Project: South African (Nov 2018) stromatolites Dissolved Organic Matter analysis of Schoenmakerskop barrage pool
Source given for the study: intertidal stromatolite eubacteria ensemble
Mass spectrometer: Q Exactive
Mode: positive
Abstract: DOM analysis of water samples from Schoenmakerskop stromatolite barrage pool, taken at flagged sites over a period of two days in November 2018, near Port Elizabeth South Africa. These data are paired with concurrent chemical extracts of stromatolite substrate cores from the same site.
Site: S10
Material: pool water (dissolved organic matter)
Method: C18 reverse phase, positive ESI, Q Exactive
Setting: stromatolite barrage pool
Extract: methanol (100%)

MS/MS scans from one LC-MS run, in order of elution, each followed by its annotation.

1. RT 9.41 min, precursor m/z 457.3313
Masse 81.070 Int. 19 "C6H9+", Masse 93.070 Int. 15 "C7H9+", Masse 95.085 Int. 17 "C7H11+", Masse 105.070 Int. 15 "C8H9+", Masse 107.085 Int. 17 "C8H11+", Masse 109.101 Int. 12 "C8H13+", Masse 119.085 Int. 14 "C9H11+", Masse 123.117 Int. 43 "C9H15+", Masse 133.101 Int. 12, Masse 145.101 Int. 12 "C11H13+", Masse 157.101 Int. 12 "C12H13+", Masse 159.080 Int. 35 "C11H11O+", Masse 159.117 Int. 13 "C12H15+", Masse 161.096 Int. 12 "C11H13O+", Masse 171.117 Int. 17 "C13H15+", Masse 175.112 Int. 11 "C12H15O+", Masse 185.132 Int. 11 "C14H17+", Masse 199.112 Int. 43 "C14H15O+", Masse 213.127 Int. 19 "C15H17O+", Masse 283.205 Int. 11 "C20H27O+", Masse 289.178 Int. 13, Masse 315.195 Int. 23 "C20H27O3+", Masse 317.211 Int. 48 "C20H29O3+", Masse 319.206 Int. 11, Masse 337.216 Int. 12, Masse 355.227 Int. 100 "C23H31O3+", Masse 421.311 Int. 13 "C29H41O2+ (2 H2O lost)", Masse 439.321 Int. 71 "C29H43O3+ (H2O lost)"
Composition C29H45O4+; not identified further. Estimated probability 1.00.

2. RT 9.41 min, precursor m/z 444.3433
Masse 81.070 Int. 9 "C6H9+", Masse 83.049 Int. 6 "C5H7O+", Masse 93.070 Int. 9 "C7H9+", Masse 95.049 Int. 5 "C6H7O+", Masse 95.085 Int. 10 "C7H11+", Masse 99.044 Int. 6 "C5H7O2+", Masse 105.070 Int. 6 "C8H9+", Masse 107.086 Int. 10 "C8H11+", Masse 109.065 Int. 6 "C7H9O+", Masse 109.101 Int. 10 "C8H13+", Masse 115.087 Int. 100 "C5H11N2O+", Masse 116.071 Int. 39 "C5H10NO2+", Masse 119.085 Int. 6 "C9H11+", Masse 121.101 Int. 7, Masse 123.081 Int. 5 "C8H11O+", Masse 125.096 Int. 5 "C8H13O+", Masse 127.087 Int. 6 "C6H11N2O+", Masse 133.097 Int. 29, Masse 135.080 Int. 5 "C9H11O+", Masse 135.117 Int. 5 "C10H15+", Masse 145.101 Int. 6 "C11H13+", Masse 147.117 Int. 5 "C11H15+", Masse 149.096 Int. 5 "C10H13O+", Masse 159.117 Int. 6 "C12H15+", Masse 172.108 Int. 17 "C7H14N3O2+", Masse 190.118 Int. 6 "C7H16N3O3+", Masse 426.334 Int. 5 "C23H44N3O4+ (H2O lost)", Masse 444.342 Int. 40 "C23H46N3O5+ precursor"
Likely formula C23H45N3O5 ([M+H]+, ion C23H46N3O5+). Class: Carboxylic acids and derivatives. Estimated probability 0.99.
Possible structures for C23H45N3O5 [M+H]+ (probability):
CCCCCCCCCCCCCC(O)CC(=O)NCC(=O)NC(CCCN)C(=O)O (in silico), p=0.21
something else, p=0.79

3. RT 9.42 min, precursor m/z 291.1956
Masse 81.070 Int. 34 "C6H9+", Masse 85.065 Int. 23, Masse 93.070 Int. 32 "C7H9+", Masse 95.049 Int. 22 "C6H7O+", Masse 95.085 Int. 37 "C7H11+", Masse 99.044 Int. 32, Masse 105.070 Int. 28 "C8H9+", Masse 107.085 Int. 41 "C8H11+", Masse 109.065 Int. 31 "C7H9O+", Masse 109.101 Int. 35 "C8H13+", Masse 119.086 Int. 30 "C9H11+", Masse 121.101 Int. 34, Masse 131.085 Int. 24 "C10H11+", Masse 133.101 Int. 32, Masse 135.080 Int. 25 "C9H11O+", Masse 145.101 Int. 30 "C11H13+", Masse 147.117 Int. 25 "C11H15+", Masse 149.096 Int. 29 "C10H13O+", Masse 157.101 Int. 23 "C12H13+", Masse 159.117 Int. 24 "C12H15+", Masse 171.117 Int. 24 "C13H15+", Masse 173.132 Int. 26 "C13H17+", Masse 175.112 Int. 20 "C12H15O+", Masse 189.127 Int. 25 "C13H17O+", Masse 215.143 Int. 56 "C15H19O+ (C3H8O2 lost)", Masse 233.154 Int. 100 "C15H21O2+ (C3H6O lost)", Masse 273.184 Int. 65 "C18H25O2+ (H2O lost)", Masse 291.195 Int. 73 "C18H27O3+ precursor"
Level 3: related to the [M+H-2H2O]+ ion of Dihydroartemisinin, CC1CCC2C(C)C(O)OC3OC4(C)CCC1C32OO4, with +C3H6 (+42.0470 Da). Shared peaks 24, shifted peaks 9. Ion formula C18H27O3+. The formula is firmer than the structure.

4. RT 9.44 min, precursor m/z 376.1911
Masse 81.070 Int. 12 "C6H9+", Masse 83.086 Int. 23 "C6H11+", Masse 85.065 Int. 4 "C5H9O+", Masse 93.070 Int. 5 "C7H9+", Masse 95.049 Int. 5 "C6H7O+", Masse 95.086 Int. 8 "C7H11+", Masse 105.034 Int. 16 "C7H5O+", Masse 105.070 Int. 4 "C8H9+", Masse 107.085 Int. 5 "C8H11+", Masse 109.065 Int. 4, Masse 109.101 Int. 63 "C8H13+", Masse 119.085 Int. 6 "C9H11+", Masse 121.101 Int. 6, Masse 123.080 Int. 4, Masse 127.112 Int. 33 "C8H15O+", Masse 133.101 Int. 5, Masse 137.132 Int. 4, Masse 145.101 Int. 4 "C11H13+", Masse 157.101 Int. 3, Masse 159.117 Int. 4, Masse 167.107 Int. 7 "C10H15O2+", Masse 175.148 Int. 4, Masse 192.048 Int. 4, Masse 204.081 Int. 11 "C15H10N+", Masse 232.076 Int. 100 "C16H10NO+", Masse 250.086 Int. 10 "C16H12NO2+", Masse 341.211 Int. 5, Masse 359.184 Int. 5
Likely formula C24H25NO3 ([M+H]+, ion C24H26NO3+). Class: Benzene and substituted derivatives. Estimated probability 0.95.

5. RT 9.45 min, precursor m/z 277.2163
Masse 81.070 Int. 23 "C6H9+", Masse 85.065 Int. 13 "C5H9O+", Masse 93.070 Int. 34 "C7H9+", Masse 95.085 Int. 29 "C7H11+", Masse 105.070 Int. 29 "C8H9+", Masse 107.086 Int. 30 "C8H11+", Masse 109.101 Int. 26 "C8H13+", Masse 119.085 Int. 30 "C9H11+", Masse 121.101 Int. 35, Masse 131.086 Int. 25 "C10H11+", Masse 133.101 Int. 100, Masse 135.117 Int. 16 "C10H15+", Masse 145.101 Int. 28 "C11H13+", Masse 147.117 Int. 18 "C11H15+", Masse 157.101 Int. 20, Masse 159.117 Int. 44 "C12H15+", Masse 161.132 Int. 20 "C12H17+", Masse 171.117 Int. 18, Masse 173.132 Int. 79 "C13H17+", Masse 185.132 Int. 17, Masse 189.127 Int. 15 "C13H17O+ (C5H12O lost)", Masse 191.143 Int. 15 "C13H19O+ (C5H10O lost)", Masse 199.148 Int. 17 "C15H19+ (C3H10O2 lost)", Masse 201.164 Int. 47 "C15H21+ (C3H8O2 lost)", Masse 203.143 Int. 14 "C14H19O+ (C4H10O lost)", Masse 241.195 Int. 17 "C18H25+ (2 H2O lost)", Masse 259.206 Int. 41 "C18H27O+ (H2O lost)", Masse 277.217 Int. 34 "C18H29O2+ precursor"
Composition C18H29O2+; not identified further. Estimated probability 1.00.

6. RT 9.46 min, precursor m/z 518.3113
Masse 80.050 Int. 32 "C5H6N+", Masse 82.065 Int. 20 "C5H8N+", Masse 93.070 Int. 3 "C7H9+", Masse 94.065 Int. 4 "C6H8N+", Masse 95.086 Int. 3 "C7H11+", Masse 97.065 Int. 37 "C6H9O+", Masse 107.085 Int. 4 "C8H11+", Masse 109.065 Int. 3 "C7H9O+", Masse 109.101 Int. 3 "C8H13+", Masse 119.085 Int. 3 "C9H11+", Masse 140.070 Int. 27 "C7H10NO2+", Masse 149.096 Int. 6 "C10H13O+", Masse 154.086 Int. 3 "C8H12NO2+", Masse 167.107 Int. 4 "C10H15O2+", Masse 176.107 Int. 3 "C11H14NO+", Masse 194.117 Int. 7 "C11H16NO2+", Masse 209.117 Int. 3 "C12H17O3+", Masse 211.112 Int. 3 "C15H15O+", Masse 254.139 Int. 8 "C13H20NO4+", Masse 309.185 Int. 3 "C21H25O2+", Masse 327.195 Int. 6 "C21H27O3+", Masse 347.222 Int. 3 "C21H31O4+", Masse 422.269 Int. 10 "C27H36NO3+ (C2H8O4 lost)", Masse 440.280 Int. 23 "C27H38NO4+ (C2H6O3 lost)", Masse 456.311 Int. 5 "C28H42NO4+ (CH2O3 lost)", Masse 482.291 Int. 5 "C29H40NO5+ (2 H2O lost)", Masse 500.301 Int. 63 "C29H42NO6+ (H2O lost)", Masse 518.311 Int. 100 "C29H44NO7+ precursor"
Composition C29H44NO7+; not identified further. Estimated probability 0.98.

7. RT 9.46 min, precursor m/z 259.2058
Masse 81.070 Int. 25 "C6H9+", Masse 93.070 Int. 19 "C7H9+", Masse 95.085 Int. 29 "C7H11+", Masse 105.070 Int. 27 "C8H9+", Masse 107.085 Int. 23 "C8H11+", Masse 109.101 Int. 18 "C8H13+", Masse 119.085 Int. 33 "C9H11+", Masse 121.101 Int. 15, Masse 131.085 Int. 28 "C10H11+", Masse 133.101 Int. 27, Masse 143.085 Int. 28 "C11H11+", Masse 145.101 Int. 50 "C11H13+", Masse 147.117 Int. 17 "C11H15+", Masse 157.101 Int. 37 "C12H13+", Masse 159.117 Int. 66 "C12H15+", Masse 171.117 Int. 31 "C13H15+ (C5H12O lost)", Masse 173.132 Int. 51 "C13H17+ (C5H10O lost)", Masse 185.132 Int. 33 "C14H17+ (C4H10O lost)", Masse 199.111 Int. 14, Masse 199.131 Int. 54, Masse 199.148 Int. 36 "C15H19+ (C3H8O lost)", Masse 201.127 Int. 15 "C14H17O+ (C4H10 lost)", Masse 201.164 Int. 100 "C15H21+ (C3H6O lost)", Masse 213.127 Int. 17, Masse 213.163 Int. 13 "C16H21+ (C2H6O lost)", Masse 241.159 Int. 17, Masse 241.195 Int. 32 "C18H25+ (H2O lost)", Masse 259.205 Int. 67 "C18H27O+ precursor"
Composition C18H27O+; not identified further. Estimated probability 1.00. May be an in-source fragment of 5.

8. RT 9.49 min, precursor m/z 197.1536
Masse 81.070 Int. 7 "C6H9+", Masse 95.085 Int. 68 "C7H11+", Masse 99.080 Int. 14 "C6H11O+ (C6H10O lost)", Masse 109.101 Int. 2, Masse 123.080 Int. 89 "C8H11O+ (C4H10O lost)", Masse 141.091 Int. 100 "C8H13O2+ (C4H8 lost)", Masse 151.148 Int. 3, Masse 197.153 Int. 15 "C12H21O2+ precursor"
Composition C12H21O2+; not identified further. Estimated probability 1.00.

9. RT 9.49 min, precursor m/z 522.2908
Masse 83.049 Int. 100 "C5H7O+", Masse 87.044 Int. 4, Masse 101.060 Int. 54 "C5H9O2+", Masse 169.086 Int. 13 "C9H13O3+", Masse 183.101 Int. 18 "C10H15O3+", Masse 187.096 Int. 10 "C9H15O4+", Masse 201.112 Int. 7 "C10H17O4+", Masse 205.107 Int. 4, Masse 287.148 Int. 6 "C14H23O6+", Masse 305.159 Int. 3
Likely formula C24H40O11 ([M+NH4]+, ion C24H44NO11+). Class: Carboxylic acids and derivatives. Estimated probability 0.99.

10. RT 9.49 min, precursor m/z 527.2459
Masse 81.070 Int. 8 "C6H9+", Masse 93.070 Int. 8 "C7H9+", Masse 95.049 Int. 8 "C6H7O+", Masse 95.085 Int. 9 "C7H11+", Masse 105.070 Int. 8 "C8H9+", Masse 107.085 Int. 11 "C8H11+", Masse 109.065 Int. 7 "C7H9O+", Masse 109.101 Int. 8 "C8H13+", Masse 119.086 Int. 9 "C9H11+", Masse 121.101 Int. 7, Masse 123.080 Int. 6 "C8H11O+", Masse 125.096 Int. 6 "C8H13O+", Masse 131.085 Int. 6 "C10H11+", Masse 133.101 Int. 8, Masse 135.117 Int. 6 "C10H15+", Masse 145.101 Int. 9 "C11H13+", Masse 147.117 Int. 7 "C11H15+", Masse 149.096 Int. 7 "C10H13O+", Masse 159.117 Int. 6 "C12H15+", Masse 209.078 Int. 12 "C9H14NaO4+", Masse 223.094 Int. 18 "C10H16NaO4+", Masse 241.104 Int. 17 "C10H18NaO5+", Masse 309.130 Int. 33 "C14H22NaO6+", Masse 323.146 Int. 7 "C15H24NaO6+", Masse 341.157 Int. 20 "C15H26NaO7+", Masse 409.183 Int. 17 "C19H30NaO8+", Masse 441.211 Int. 7, Masse 527.243 Int. 100 "C24H40NaO11+ precursor"
Likely formula C24H40O11 ([M+Na]+, ion C24H40NaO11+). Class: Carboxylic acids and derivatives. This ion alone may not settle the call. Estimated probability 0.92.

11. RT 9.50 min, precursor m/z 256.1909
Masse 81.070 Int. 2, Masse 83.086 Int. 2, Masse 85.065 Int. 24 "C5H9O+", Masse 93.070 Int. 3, Masse 95.049 Int. 5 "C6H7O+", Masse 95.085 Int. 3, Masse 105.070 Int. 2, Masse 107.086 Int. 21 "C8H11+", Masse 111.080 Int. 10 "C7H11O+", Masse 119.085 Int. 3, Masse 121.101 Int. 3, Masse 123.080 Int. 3, Masse 125.096 Int. 3, Masse 131.086 Int. 4, Masse 137.096 Int. 3, Masse 147.117 Int. 12 "C11H15+", Masse 149.096 Int. 48, Masse 165.127 Int. 3, Masse 171.117 Int. 3, Masse 189.127 Int. 14 "C13H17O+ (CH9NO2 lost)", Masse 207.138 Int. 100 "C13H19O2+ (CH7NO lost)"
Likely formula C14H22O3 ([M+NH4]+, ion C14H26NO3+). Estimated probability 0.99.

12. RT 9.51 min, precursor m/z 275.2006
Masse 81.070 Int. 38 "C6H9+", Masse 93.070 Int. 34 "C7H9+", Masse 95.085 Int. 64 "C7H11+", Masse 105.070 Int. 47 "C8H9+", Masse 107.085 Int. 44 "C8H11+", Masse 109.065 Int. 33 "C7H9O+", Masse 109.101 Int. 75 "C8H13+", Masse 119.085 Int. 58 "C9H11+", Masse 121.101 Int. 37, Masse 131.085 Int. 36 "C10H11+", Masse 133.101 Int. 45, Masse 135.080 Int. 35 "C9H11O+", Masse 143.085 Int. 32 "C11H11+", Masse 145.101 Int. 50 "C11H13+", Masse 147.117 Int. 47 "C11H15+", Masse 149.096 Int. 28 "C10H13O+", Masse 157.101 Int. 54 "C12H13+", Masse 159.117 Int. 63 "C12H15+", Masse 161.096 Int. 25 "C11H13O+", Masse 171.117 Int. 27 "C13H15+", Masse 173.132 Int. 55 "C13H17+", Masse 183.117 Int. 28, Masse 197.132 Int. 26 "C15H17+ (C3H10O2 lost)", Masse 199.148 Int. 57 "C15H19+ (C3H8O2 lost)", Masse 201.127 Int. 24 "C14H17O+ (C4H10O lost)", Masse 217.159 Int. 40 "C15H21O+ (C3H6O lost)", Masse 257.190 Int. 57 "C18H25O+ (H2O lost)", Masse 275.201 Int. 100 "C18H27O2+ precursor"
Composition C18H27O2+; not identified further. Estimated probability 1.00.

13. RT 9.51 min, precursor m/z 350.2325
Masse 81.070 Int. 6 "C6H9+", Masse 91.054 Int. 7 "C7H7+", Masse 93.070 Int. 5 "C7H9+", Masse 95.049 Int. 8 "C6H7O+", Masse 95.086 Int. 7 "C7H11+", Masse 105.070 Int. 8 "C8H9+", Masse 107.086 Int. 8 "C8H11+", Masse 109.065 Int. 6 "C7H9O+", Masse 109.101 Int. 19 "C8H13+", Masse 115.039 Int. 9 "C5H7O3+", Masse 117.070 Int. 4 "C9H9+", Masse 119.086 Int. 9 "C9H11+", Masse 121.101 Int. 6, Masse 131.085 Int. 6 "C10H11+", Masse 133.101 Int. 6, Masse 145.101 Int. 6 "C11H13+", Masse 147.117 Int. 7 "C11H15+", Masse 149.133 Int. 16 "C11H17+", Masse 163.112 Int. 5 "C11H15O+", Masse 165.127 Int. 100 "C11H17O+", Masse 167.070 Int. 4 "C9H11O3+", Masse 218.190 Int. 12 "C15H24N+", Masse 269.190 Int. 5 "C19H25O+ (CH7NO3 lost)", Masse 287.200 Int. 7 "C19H27O2+ (CH5NO2 lost)", Masse 297.185 Int. 8 "C20H25O2+ (2 H2O + NH3 lost)", Masse 315.195 Int. 20 "C20H27O3+ (H2O + NH3 lost)", Masse 332.226 Int. 5, Masse 333.206 Int. 11 "C20H29O4+ (NH3 lost)"
Likely formula C20H28O4 ([M+NH4]+, ion C20H32NO4+). Estimated probability 0.97.

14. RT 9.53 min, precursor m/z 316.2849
Masse 81.070 Int. 93 "C6H9+", Masse 83.086 Int. 75 "C6H11+", Masse 85.101 Int. 22 "C6H13+", Masse 93.070 Int. 24 "C7H9+", Masse 95.086 Int. 100 "C7H11+", Masse 97.101 Int. 79 "C7H13+", Masse 107.086 Int. 29 "C8H11+", Masse 109.101 Int. 76 "C8H13+", Masse 111.117 Int. 35 "C8H15+", Masse 119.086 Int. 28 "C9H11+", Masse 121.101 Int. 30, Masse 123.117 Int. 43 "C9H15+", Masse 133.101 Int. 37, Masse 135.117 Int. 22 "C10H15+", Masse 137.132 Int. 20 "C10H17+", Masse 141.127 Int. 30 "C9H17O+", Masse 147.117 Int. 30 "C11H15+", Masse 149.132 Int. 19 "C11H17+", Masse 155.143 Int. 39 "C10H19O+", Masse 161.132 Int. 29 "C12H17+", Masse 211.205 Int. 35 "C14H27O+", Masse 245.226 Int. 66 "C18H29+ (H9NO3 lost)", Masse 263.237 Int. 60 "C18H31O+ (2 H2O + NH3 lost)", Masse 280.263 Int. 26 "C18H34NO+ (2 H2O lost)", Masse 281.247 Int. 24 "C18H33O2+ (H2O + NH3 lost)", Masse 284.147 Int. 33, Masse 298.273 Int. 32 "C18H36NO2+ (H2O lost)", Masse 299.258 Int. 38 "C18H35O3+ (NH3 lost)"
Composition C18H38NO3+; not identified further. Estimated probability 1.00.

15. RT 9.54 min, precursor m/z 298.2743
Masse 81.070 Int. 93 "C6H9+", Masse 83.086 Int. 57 "C6H11+", Masse 93.070 Int. 43 "C7H9+", Masse 95.085 Int. 100 "C7H11+", Masse 97.101 Int. 52 "C7H13+", Masse 105.070 Int. 28 "C8H9+", Masse 107.086 Int. 47 "C8H11+", Masse 109.101 Int. 86 "C8H13+", Masse 111.117 Int. 24 "C8H15+", Masse 119.086 Int. 37 "C9H11+", Masse 121.101 Int. 55, Masse 123.117 Int. 34 "C9H15+", Masse 133.101 Int. 40, Masse 135.117 Int. 25 "C10H15+", Masse 137.096 Int. 20 "C9H13O+", Masse 147.117 Int. 31 "C11H15+", Masse 149.132 Int. 36 "C11H17+", Masse 151.112 Int. 24 "C10H15O+", Masse 155.143 Int. 28 "C10H19O+", Masse 161.133 Int. 27 "C12H17+", Masse 163.112 Int. 44 "C11H15O+", Masse 181.101 Int. 87, Masse 238.217 Int. 22 "C15H28NO+ (C3H8O lost)", Masse 245.226 Int. 28 "C18H29+ (2 H2O + NH3 lost)", Masse 263.164 Int. 40, Masse 263.237 Int. 32 "C18H31O+ (H2O + NH3 lost)", Masse 280.264 Int. 32 "C18H34NO+ (H2O lost)", Masse 298.276 Int. 23 "C18H36NO2+ precursor"
Composition C18H36NO2+; not identified further. Class: Fatty Acyls. Estimated probability 1.00.
Possible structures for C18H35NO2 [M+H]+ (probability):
CCCCCCCCCC(=O)CCCCCCCC(N)=O (in silico), p=0.17
8-(3-octyloxiran-2-yl)octanamide, CCCCCCCCC1OC1CCCCCCCC(N)=O, p=0.04
something else, p=0.79

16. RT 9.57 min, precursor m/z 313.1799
Masse 81.070 Int. 15 "C6H9+", Masse 83.049 Int. 12 "C5H7O+", Masse 93.070 Int. 13 "C7H9+", Masse 95.085 Int. 17 "C7H11+", Masse 105.070 Int. 15 "C8H9+", Masse 107.085 Int. 24 "C8H11+", Masse 109.101 Int. 13 "C8H13+", Masse 119.085 Int. 14 "C9H11+", Masse 121.065 Int. 14 "C8H9O+", Masse 121.101 Int. 14, Masse 131.085 Int. 21 "C10H11+", Masse 133.101 Int. 17, Masse 135.080 Int. 50 "C9H11O+", Masse 137.096 Int. 14 "C9H13O+", Masse 145.101 Int. 12 "C11H13+", Masse 149.096 Int. 16 "C10H13O+", Masse 159.080 Int. 62 "C11H11O+", Masse 159.117 Int. 13 "C12H15+", Masse 160.088 Int. 13 "C11H12O+•", Masse 161.096 Int. 19 "C11H13O+", Masse 187.112 Int. 27 "C13H15O+", Masse 205.122 Int. 17 "C13H17O2+", Masse 211.112 Int. 24 "C15H15O+", Masse 229.122 Int. 23 "C15H17O2+ (C5H8O lost)", Masse 253.158 Int. 18 "C18H21O+ (C2H4O2 lost)", Masse 267.174 Int. 16 "C19H23O+ (CH2O2 lost)", Masse 295.169 Int. 42 "C20H23O2+ (H2O lost)", Masse 313.179 Int. 100 "C20H25O3+ precursor"
Composition C20H25O3+; not identified further. Estimated probability 1.00.

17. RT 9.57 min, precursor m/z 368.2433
Masse 81.070 Int. 43 "C6H9+", Masse 83.049 Int. 61 "C5H7O+", Masse 85.065 Int. 25 "C5H9O+", Masse 93.070 Int. 37 "C7H9+", Masse 95.049 Int. 29 "C6H7O+", Masse 95.086 Int. 48 "C7H11+", Masse 99.044 Int. 19 "C5H7O2+", Masse 105.070 Int. 30 "C8H9+", Masse 107.086 Int. 50 "C8H11+", Masse 109.065 Int. 43 "C7H9O+", Masse 109.101 Int. 49 "C8H13+", Masse 113.060 Int. 62 "C6H9O2+", Masse 119.086 Int. 30 "C9H11+", Masse 121.101 Int. 42, Masse 123.080 Int. 25 "C8H11O+", Masse 123.117 Int. 100 "C9H15+", Masse 131.086 Int. 16 "C10H11+", Masse 133.101 Int. 36, Masse 135.080 Int. 18 "C9H11O+", Masse 135.117 Int. 25 "C10H15+", Masse 137.096 Int. 24 "C9H13O+", Masse 145.101 Int. 27 "C11H13+", Masse 151.112 Int. 18 "C10H15O+", Masse 157.101 Int. 16 "C12H13+", Masse 159.117 Int. 21 "C12H15+", Masse 163.112 Int. 19 "C11H15O+", Masse 165.127 Int. 24 "C11H17O+", Masse 333.206 Int. 22 "C20H29O4+ (H2O + NH3 lost)"
Composition C20H34NO5+; not identified further. Estimated probability 1.00.

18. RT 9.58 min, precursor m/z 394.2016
Masse 81.070 Int. 13 "C6H9+", Masse 83.049 Int. 8 "C5H7O+", Masse 83.086 Int. 10 "C6H11+", Masse 85.029 Int. 7 "C4H5O2+", Masse 85.065 Int. 7 "C5H9O+", Masse 93.070 Int. 10 "C7H9+", Masse 95.049 Int. 10 "C6H7O+", Masse 95.086 Int. 11 "C7H11+", Masse 99.044 Int. 7 "C5H7O2+", Masse 105.034 Int. 12 "C7H5O+", Masse 105.070 Int. 8 "C8H9+", Masse 107.086 Int. 13 "C8H11+", Masse 109.065 Int. 9 "C7H9O+", Masse 109.101 Int. 100 "C8H13+", Masse 119.085 Int. 11 "C9H11+", Masse 121.101 Int. 9, Masse 127.112 Int. 94 "C8H15O+", Masse 131.086 Int. 7 "C10H11+", Masse 133.101 Int. 11, Masse 135.080 Int. 6 "C9H11O+", Masse 145.101 Int. 11 "C11H13+", Masse 147.117 Int. 8 "C11H15+", Masse 159.117 Int. 9 "C12H15+", Masse 171.117 Int. 6 "C13H15+", Masse 232.076 Int. 49 "C16H10NO+", Masse 248.071 Int. 21 "C16H10NO2+", Masse 250.086 Int. 7 "C16H12NO2+", Masse 359.221 Int. 7
Tentative composition C24H28NO4+. This ion alone may not settle the call. Estimated probability 0.72.

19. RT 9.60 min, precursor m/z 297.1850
Masse 81.070 Int. 9 "C6H9+", Masse 93.070 Int. 6 "C7H9+", Masse 95.085 Int. 14 "C7H11+", Masse 105.070 Int. 5 "C8H9+", Masse 107.085 Int. 7 "C8H11+", Masse 109.065 Int. 5 "C7H9O+", Masse 109.101 Int. 6 "C8H13+", Masse 119.085 Int. 5 "C9H11+", Masse 121.101 Int. 6, Masse 123.080 Int. 4 "C8H11O+", Masse 131.085 Int. 5 "C10H11+", Masse 133.101 Int. 4, Masse 135.080 Int. 8 "C9H11O+", Masse 145.101 Int. 5 "C11H13+", Masse 147.117 Int. 6 "C11H15+", Masse 157.101 Int. 4 "C12H13+", Masse 171.117 Int. 5 "C13H15+", Masse 175.112 Int. 4 "C12H15O+", Masse 189.127 Int. 12 "C13H17O+", Masse 195.117 Int. 5 "C15H15+", Masse 201.127 Int. 9 "C14H17O+ (C6H8O lost)", Masse 209.133 Int. 4 "C16H17+ (C4H8O2 lost)", Masse 223.112 Int. 4 "C16H15O+ (C4H10O lost)", Masse 239.143 Int. 4 "C17H19O+ (C3H6O lost)", Masse 251.179 Int. 5 "C19H23+ (CH2O2 lost)", Masse 269.189 Int. 5 "C19H25O+ (CO lost)", Masse 279.173 Int. 12 "C20H23O+ (H2O lost)", Masse 297.183 Int. 100 "C20H25O2+ precursor"
Composition C20H25O2+; not identified further. Estimated probability 1.00.

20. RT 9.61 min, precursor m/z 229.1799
Masse 81.070 Int. 7 "C6H9+", Masse 83.086 Int. 8 "C6H11+", Masse 95.085 Int. 29 "C7H11+", Masse 97.101 Int. 2, Masse 99.080 Int. 5 "C6H11O+", Masse 109.101 Int. 3, Masse 113.096 Int. 3, Masse 123.080 Int. 38 "C8H11O+", Masse 127.112 Int. 4 "C8H15O+", Masse 137.132 Int. 41 "C10H17+ (C3H8O3 lost)", Masse 139.112 Int. 5 "C9H15O+ (C4H10O2 lost)", Masse 141.091 Int. 75 "C8H13O2+ (C5H12O lost)", Masse 151.148 Int. 7 "C11H19+ (C2H6O3 lost)", Masse 155.143 Int. 100 "C10H19O+ (C3H6O2 lost)", Masse 169.159 Int. 20 "C11H21O+ (C2H4O2 lost)", Masse 197.153 Int. 95 "C12H21O2+ (CH4O lost)"
Likely formula C13H24O3 ([M+H]+, ion C13H25O3+). Estimated probability 0.99.

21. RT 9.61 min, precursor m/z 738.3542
Masse 83.049 Int. 40 "C5H7O+", Masse 87.044 Int. 23 "C4H7O2+", Masse 93.070 Int. 3, Masse 95.049 Int. 2, Masse 95.085 Int. 3, Masse 101.060 Int. 8 "C5H9O2+", Masse 105.055 Int. 3, Masse 107.085 Int. 3, Masse 109.065 Int. 4, Masse 109.101 Int. 2, Masse 119.085 Int. 3, Masse 121.101 Int. 4, Masse 135.080 Int. 3, Masse 145.101 Int. 4, Masse 155.070 Int. 100 "C8H11O3+", Masse 159.117 Int. 3, Masse 161.096 Int. 2, Masse 169.086 Int. 22 "C9H13O3+", Masse 173.081 Int. 14 "C8H13O4+", Masse 187.096 Int. 3, Masse 191.091 Int. 5 "C8H15O5+", Masse 241.106 Int. 12 "C12H17O5+", Masse 255.122 Int. 7, Masse 259.118 Int. 20 "C12H19O6+", Masse 273.134 Int. 6 "C13H21O6+", Masse 277.128 Int. 4 "C12H21O7+", Masse 345.155 Int. 9 "C16H25O8+", Masse 359.168 Int. 6
Likely formula C33H52O17 ([M+NH4]+, ion C33H56NO17+). Class: Carboxylic acids and derivatives. Estimated probability 0.97.

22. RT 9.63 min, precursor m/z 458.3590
Masse 81.070 Int. 4 "C6H9+", Masse 93.070 Int. 4, Masse 95.049 Int. 2, Masse 95.086 Int. 4, Masse 105.070 Int. 2, Masse 107.085 Int. 4, Masse 109.101 Int. 3, Masse 115.087 Int. 100 "C5H11N2O+", Masse 116.071 Int. 38 "C5H10NO2+", Masse 119.085 Int. 2, Masse 121.101 Int. 4, Masse 127.086 Int. 7 "C6H11N2O+", Masse 133.097 Int. 31, Masse 135.117 Int. 2, Masse 145.101 Int. 2, Masse 155.081 Int. 2, Masse 172.108 Int. 17 "C7H14N3O2+", Masse 173.093 Int. 3, Masse 190.118 Int. 5 "C7H16N3O3+", Masse 280.263 Int. 3, Masse 298.275 Int. 2, Masse 326.270 Int. 3, Masse 440.349 Int. 5 "C24H46N3O4+ (H2O lost)", Masse 458.358 Int. 45 "C24H48N3O5+ precursor"
Likely formula C24H47N3O5 ([M+H]+, ion C24H48N3O5+). Class: Carboxylic acids and derivatives. Estimated probability 0.97.
Possible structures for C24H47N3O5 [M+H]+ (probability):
CCCCCCCCCCCCCCC(O)CC(=O)NCC(=O)NC(CCCN)C(=O)O (in silico), p=0.22
something else, p=0.78
